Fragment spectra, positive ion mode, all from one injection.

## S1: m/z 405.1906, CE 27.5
78.047   4
79.055   5 <C6H7+>
91.055   4 <C7H7+>
103.055   6 <C8H7+>
105.070   7 <C8H9+>
107.049   10 <C7H7O+>
123.044   8 <C7H7O2+>
124.052   4
131.049   8 <C9H7O+>
133.065   6 <C9H9O+>
137.060   6 <C8H9O2+>
161.060   7 <C10H9O2+>
163.075   15 <C10H11O2+>
167.070   100 <C9H11O3+>
181.086   5 <C10H13O3+>
193.086   16 <C11H13O3+>
-> The ion is C22H29O7+. Estimated probability 1.00.

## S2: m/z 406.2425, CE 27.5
55.055   24 <C4H7+>
58.066   11
81.071   9 <C6H9+>
83.050   22 <C5H7O+>
83.086   16 <C6H11+>
85.029   13 <C4H5O2+>
93.070   9 <C7H9+>
95.050   8 <C6H7O+>
95.086   8 <C7H11+>
107.086   14 <C8H11+>
109.102   10 <C8H13+>
121.101   9 <C9H13+>
133.101   11 <C10H13+>
151.112   33 <C10H15O+>
167.143   34 <C11H19O+>
181.049   7 <C9H9O4+>
209.153   100 <C13H21O2+>
227.164   22 <C13H23O3+>
-> C19H36NO8+; most likely C19H32O8 as [M+NH4]+. No structure assigned. Estimated probability 0.96.

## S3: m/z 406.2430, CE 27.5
79.055   22 <C6H7+>
81.070   38 <C6H9+>
85.029   9 <C4H5O2+>
91.055   7 <C7H7+>
93.070   11 <C7H9+>
95.086   13 <C7H11+>
97.065   8 <C6H9O+>
105.070   8 <C8H9+>
107.086   100 <C8H11+>
119.086   6 <C9H11+>
121.101   21 <C9H13+>
135.117   8 <C10H15+>
161.132   14 <C12H17+>
163.148   16 <C12H19+>
179.143   73 <C12H19O+>
191.143   29 <C13H19O+>
193.158   10 <C13H21O+>
209.153   33 <C13H21O2+>
-> C19H36NO8+; most likely C19H32O8 as [M+NH4]+. No structure assigned. Estimated probability 1.00.

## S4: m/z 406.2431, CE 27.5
69.034   42 <C4H5O+>
81.071   40 <C6H9+>
85.029   46 <C4H5O2+>
95.086   41 <C7H11+>
105.070   40 <C8H9+>
107.049   49 <C7H7O+>
107.086   43 <C8H11+>
121.101   68 <C9H13+>
124.039   36
133.101   65 <C10H13+>
137.060   47 <C8H9O2+>
167.071   43 <C9H11O3+>
181.050   100 <C9H9O4+>
191.143   55 <C13H19O+>
209.117   44 <C12H17O3+>
209.153   55
227.164   64 <C13H23O3+>
245.045   41
-> The ion is C19H36NO8+. Estimated probability 0.94.

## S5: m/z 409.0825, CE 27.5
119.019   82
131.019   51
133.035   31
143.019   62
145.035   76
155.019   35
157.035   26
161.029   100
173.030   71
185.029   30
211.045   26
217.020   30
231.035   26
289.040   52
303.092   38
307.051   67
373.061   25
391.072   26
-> Unknown.

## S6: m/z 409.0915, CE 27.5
123.044   6 <C7H7O2+>
147.044   5 <C9H7O2+>
203.034   6 <C11H7O4+>
229.049   14 <C13H9O4+>
245.044   14 <C13H9O5+>
257.044   100 <C14H9O5+>
258.050   6
287.055   9 <C15H11O6+>
409.092   50 <precursor>
-> C22H17O8+; most likely C22H16O8 as [M+H]+. No structure assigned. Estimated probability 0.98.
Chance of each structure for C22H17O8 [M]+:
Oc1cc(O)c2cc3c4c(c(O)cc3[o+]c2c1)CC(O)C(c1ccc(O)c(O)c1)O4, p=0.14
not listed, p=0.86

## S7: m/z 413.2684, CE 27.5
81.071   66 <C6H9+>
93.070   50 <C7H9+>
95.086   47 <C7H11+>
105.070   54 <C8H9+>
107.086   36 <C8H11+>
109.101   41 <C8H13+>
119.086   37 <C9H11+>
121.101   32 <C9H13+>
123.117   50 <C9H15+>
145.101   38 <C11H13+>
151.075   46 <C9H11O2+>
165.091   78 <C10H13O2+>
179.107   100 <C11H15O2+>
191.107   67 <C12H15O2+>
201.163   50 <C15H21+>
207.101   90 <C12H15O3+>
259.132   64
395.257   63 <C26H35O3+>
-> The ion is C26H37O4+. Estimated probability 0.99.

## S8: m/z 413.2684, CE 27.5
67.055   13 <C5H7+>
81.071   33 <C6H9+>
93.070   14 <C7H9+>
95.086   19 <C7H11+>
105.070   18 <C8H9+>
107.086   13 <C8H11+>
109.101   14 <C8H13+>
119.086   14 <C9H11+>
121.065   12 <C8H9O+>
151.075   43 <C9H11O2+>
160.088   38 <C11H12O+•>
165.091   30 <C10H13O2+>
179.107   24 <C11H15O2+>
191.107   100 <C12H15O2+>
207.101   17 <C12H15O3+>
215.107   13 <C14H15O2+>
395.258   20 <C26H35O3+>
413.267   22 <precursor>
-> The ion is C26H37O4+. Estimated probability 0.98.

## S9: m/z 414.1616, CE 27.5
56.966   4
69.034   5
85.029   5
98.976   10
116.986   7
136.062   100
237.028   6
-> Not annotated.

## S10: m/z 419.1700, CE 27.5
55.019   45 <C3H3O+>
65.039   12 <C5H5+>
79.055   12 <C6H7+>
103.055   23 <C8H7+>
105.070   19 <C8H9+>
107.050   14 <C7H7O+>
131.049   25 <C9H7O+>
149.060   16 <C9H9O2+>
161.059   16 <C10H9O2+>
163.075   18 <C10H11O2+>
167.070   69 <C9H11O3+>
177.055   38 <C10H9O3+>
181.049   100 <C9H9O4+>
191.070   78 <C11H11O3+>
209.081   77 <C11H13O4+>
249.112   14 <C14H17O4+>
401.159   14 <C22H25O7+>
419.168   13 <precursor>
-> The ion is C22H27O8+. Estimated probability 1.00.
Chance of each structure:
syringaresinol, COc1cc(C2OCC3C(c4cc(OC)c(O)c(OC)c4)OCC23)cc(OC)c1O as [M+H]+, p=0.14
COc1cc(C(O)C(CO)Oc2c(OC)cc(C=CCO)cc2OC)cc(OC)c1O as [M+H-H2O]+, p=0.04
COc1cc(C2OC(c3cc(OC)c(O)c(OC)c3)C(CO)C2CO)cc(OC)c1O as [M+H-H2O]+, p=0.04
not listed, p=0.78

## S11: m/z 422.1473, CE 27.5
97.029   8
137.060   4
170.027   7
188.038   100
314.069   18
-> No confident match or formula.

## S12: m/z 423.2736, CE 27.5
67.055   100 <C5H7+>
69.071   26 <C5H9+>
79.055   60 <C6H7+>
81.070   95 <C6H9+>
91.055   39 <C7H7+>
93.070   79 <C7H9+>
95.086   65 <C7H11+>
97.029   46 <C5H5O2+>
99.044   26 <C5H7O2+>
105.070   35 <C8H9+>
107.086   38 <C8H11+>
109.101   38 <C8H13+>
119.086   33 <C9H11+>
121.101   39 <C9H13+>
127.039   30 <C6H7O3+>
135.117   27 <C10H15+>
261.221   30 <C18H29O+>
271.060   53
-> The ion is C24H39O6+. Estimated probability 0.99.

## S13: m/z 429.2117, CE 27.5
57.034   19 <C3H5O+>
69.034   40 <C4H5O+>
79.055   16 <C6H7+>
81.034   98 <C5H5O+>
81.070   18 <C6H9+>
83.050   28 <C5H7O+>
83.086   21 <C6H11+>
85.029   26 <C4H5O2+>
91.055   19 <C7H7+>
95.050   20 <C6H7O+>
97.029   56 <C5H5O2+>
105.070   17 <C8H9+>
109.029   17 <C6H5O2+>
127.039   15 <C6H7O3+>
147.117   15 <C11H15+>
193.122   61 <C12H17O2+>
211.133   100 <C12H19O3+>
429.212   54 <precursor>
-> The ion is C21H33O9+. Estimated probability 0.99.

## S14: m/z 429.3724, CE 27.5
57.071   19 <C4H9+>
69.071   5 <C5H9+>
71.086   14 <C5H11+>
81.070   8 <C6H9+>
85.102   5 <C6H13+>
95.086   8 <C7H11+>
109.101   7 <C8H13+>
135.080   5 <C9H11O+>
137.096   12 <C9H13O+>
149.096   18 <C10H13O+>
163.112   18 <C11H15O+>
164.083   5
165.091   100 <C10H13O2+>
175.112   5 <C12H15O+>
177.091   14 <C11H13O2+>
191.106   11 <C12H15O2+>
205.122   11 <C13H17O2+>
429.374   5 <precursor>
-> The ion is C29H49O2+. Class: Prenol lipids. Estimated probability 0.98.
Chance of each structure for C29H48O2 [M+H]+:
Cc1c(C)c2c(c(C)c1O)CCC(C)(C=CCC(C)CCCC(C)CCCC(C)C)O2, p=0.26
not listed, p=0.74

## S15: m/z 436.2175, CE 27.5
69.034   12 <C4H5O+>
69.070   10 <C5H9+>
81.034   14 <C5H5O+>
81.070   47 <C6H9+>
85.029   28 <C4H5O2+>
87.008   12 <C3H3O3+>
91.054   18 <C7H7+>
93.070   100 <C7H9+>
95.086   29 <C7H11+>
97.029   15 <C5H5O2+>
105.019   11 <C3H5O4+>
107.086   50 <C8H11+>
109.029   12 <C6H5O2+>
109.101   13 <C8H13+>
127.039   21 <C6H7O3+>
135.117   94 <C10H15+>
137.132   27 <C10H17+>
145.049   12 <C6H9O4+>
-> C19H34NO10+; most likely C19H30O10 as [M+NH4]+. No structure assigned. Estimated probability 0.97.
Chance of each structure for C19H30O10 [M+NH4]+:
CC(C)C1=CC(OC2OC(COC(=O)CC(=O)O)C(O)C(O)C2O)C(C)(O)CC1, p=0.10
CC(C)C1=C(OC2OC(COC(=O)CC(=O)O)C(O)C(O)C2O)CC(C)(O)CC1, p=0.04
not listed, p=0.86

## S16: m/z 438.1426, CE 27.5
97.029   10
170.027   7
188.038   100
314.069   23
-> Unknown.

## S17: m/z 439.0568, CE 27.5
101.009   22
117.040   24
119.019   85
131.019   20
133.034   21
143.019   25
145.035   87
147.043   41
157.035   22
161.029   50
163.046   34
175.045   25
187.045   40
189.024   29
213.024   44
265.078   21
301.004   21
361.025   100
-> Unknown.

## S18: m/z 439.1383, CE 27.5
91.055   17 <C7H7+>
111.044   9 <C6H7O2+>
119.049   32 <C8H7O+>
147.044   100 <C9H7O2+>
-> The ion is C24H23O8+. Estimated probability 0.98.

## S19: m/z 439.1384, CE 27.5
91.055   14 <C7H7+>
111.044   7 <C6H7O2+>
119.049   28 <C8H7O+>
147.044   100 <C9H7O2+>
-> The ion is C24H23O8+. Estimated probability 0.98.

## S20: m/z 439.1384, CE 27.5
91.055   14 <C7H7+>
111.044   9 <C6H7O2+>
119.049   29 <C8H7O+>
147.044   100 <C9H7O2+>
-> The ion is C24H23O8+. Class: Cinnamic acids and derivatives. Estimated probability 0.98.

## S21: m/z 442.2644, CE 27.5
55.019   8 <C3H3O+>
57.034   16 <C3H5O+>
61.029   14 <C2H5O2+>
69.034   31 <C4H5O+>
73.029   69 <C3H5O2+>
81.034   6 <C5H5O+>
85.029   100 <C4H5O2+>
87.045   5 <C4H7O2+>
97.029   54 <C5H5O2+>
109.029   8 <C6H5O2+>
115.039   27 <C5H7O3+>
127.039   32 <C6H7O3+>
133.049   37 <C5H9O4+>
145.049   54 <C6H9O4+>
163.060   18 <C6H11O5+>
223.060   7 <C11H11O5+>
241.070   7 <C11H13O6+>
259.081   6
-> Neutral formula C19H36O10 ([M+NH4]+); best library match 2-octoxy-6-[[(2S,3R,4S,5R)-3,4,5-trihydroxyoxan-2-yl]oxymethyl]oxane-3,4,5-triol, SMILES OC1C(O)COC(OCC2OC(OCCCCCCCC)C(O)C(O)C2O)C1O. No standard was run, so an isomer is possible.

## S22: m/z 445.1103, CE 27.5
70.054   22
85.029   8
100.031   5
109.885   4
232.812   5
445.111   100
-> Unassigned.

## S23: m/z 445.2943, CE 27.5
67.055   51 <C5H7+>
69.071   18 <C5H9+>
79.055   39 <C6H7+>
81.070   43 <C6H9+>
91.055   60 <C7H7+>
93.070   40 <C7H9+>
95.086   28 <C7H11+>
105.070   54 <C8H9+>
107.086   19 <C8H11+>
117.070   27 <C9H9+>
119.086   33 <C9H11+>
129.070   19 <C10H9+>
131.085   42 <C10H11+>
143.085   18 <C11H11+>
145.101   26 <C11H13+>
371.257   19 <C24H35O3+>
389.268   18 <C24H37O4+>
445.294   100 <precursor>
-> The ion is C27H41O5+. Estimated probability 0.99.

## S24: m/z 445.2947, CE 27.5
55.055   20 <C4H7+>
67.055   49 <C5H7+>
79.055   45 <C6H7+>
81.071   46 <C6H9+>
91.055   59 <C7H7+>
93.070   42 <C7H9+>
95.086   26 <C7H11+>
105.070   60 <C8H9+>
107.086   22 <C8H11+>
117.070   32 <C9H9+>
119.086   33 <C9H11+>
131.086   44 <C10H11+>
143.086   21 <C11H11+>
145.101   25 <C11H13+>
353.248   21 <C24H33O2+>
371.258   19 <C24H35O3+>
389.268   19 <C24H37O4+>
445.294   100 <precursor>
-> The ion is C27H41O5+. Estimated probability 0.99.

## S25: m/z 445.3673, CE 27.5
55.055   49 <C4H7+>
57.071   48 <C4H9+>
67.055   21 <C5H7+>
69.071   81 <C5H9+>
71.086   28 <C5H11+>
81.071   61 <C6H9+>
83.086   45 <C6H11+>
93.070   32 <C7H9+>
95.086   52 <C7H11+>
97.102   41 <C7H13+>
107.086   27 <C8H11+>
109.101   24 <C8H13+>
111.117   22 <C8H15+>
121.101   17 <C9H13+>
139.075   100 <C8H11O2+>
165.055   17 <C9H9O3+>
307.299   30 <C21H39O+>
445.368   52 <precursor>
-> The ion is C29H49O3+. Estimated probability 0.98.
Chance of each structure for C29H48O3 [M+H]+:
Cc1c(C)c2c(c(C=O)c1O)CCC(C)(CCCC(C)CCCC(C)CCCC(C)C)O2, p=0.08
CC(=CCC1=C(C)C(=O)C2(C)OC2(C)C1=O)CCCC(C)CCCC(C)CCCC(C)C, p=0.04
not listed, p=0.88

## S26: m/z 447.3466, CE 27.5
55.055   15 <C4H7+>
57.071   10 <C4H9+>
69.071   30 <C5H9+>
81.071   14 <C6H9+>
83.086   14 <C6H11+>
93.070   9 <C7H9+>
95.086   12 <C7H11+>
97.102   10 <C7H13+>
137.060   13 <C8H9O2+>
151.075   24 <C9H11O2+>
165.055   10 <C9H9O3+>
165.091   8 <C10H13O2+>
167.070   100 <C9H11O3+>
189.091   8 <C12H13O2+>
205.086   13 <C12H13O3+>
207.102   9 <C12H15O3+>
429.337   14 <C28H45O3+>
447.347   15 <precursor>
-> The ion is C28H47O4+. Estimated probability 0.91.

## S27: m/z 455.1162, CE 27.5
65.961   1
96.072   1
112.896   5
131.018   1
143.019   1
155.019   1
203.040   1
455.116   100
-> Not annotated.

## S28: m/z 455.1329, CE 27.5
89.039   10 <C7H5+>
91.055   9 <C7H7+>
111.044   25 <C6H7O2+>
117.034   10 <C8H5O+>
119.049   19 <C8H7O+>
135.044   22 <C8H7O2+>
145.028   15 <C9H5O2+>
147.044   68 <C9H7O2+>
163.039   100 <C9H7O3+>
-> The ion is C24H23O9+. Estimated probability 0.95.

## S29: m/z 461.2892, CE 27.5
55.055   24 <C4H7+>
67.055   58 <C5H7+>
69.071   20 <C5H9+>
79.055   48 <C6H7+>
81.034   73 <C5H5O+>
81.070   73 <C6H9+>
83.086   28 <C6H11+>
91.055   45 <C7H7+>
93.070   51 <C7H9+>
95.050   36 <C6H7O+>
95.086   22 <C7H11+>
105.070   30 <C8H9+>
107.086   25 <C8H11+>
121.101   20 <C9H13+>
131.085   22 <C10H11+>
149.132   23 <C11H17+>
193.122   26 <C12H17O2+>
461.289   100 <precursor>
-> The ion is C27H41O6+. Estimated probability 0.97.

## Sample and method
Source given for the study: Cinnamomum camphora
MS platform: Q Exactive
Title: Reference metabolome of Cinnamomum camphora, several tissues, redundant spectra removed
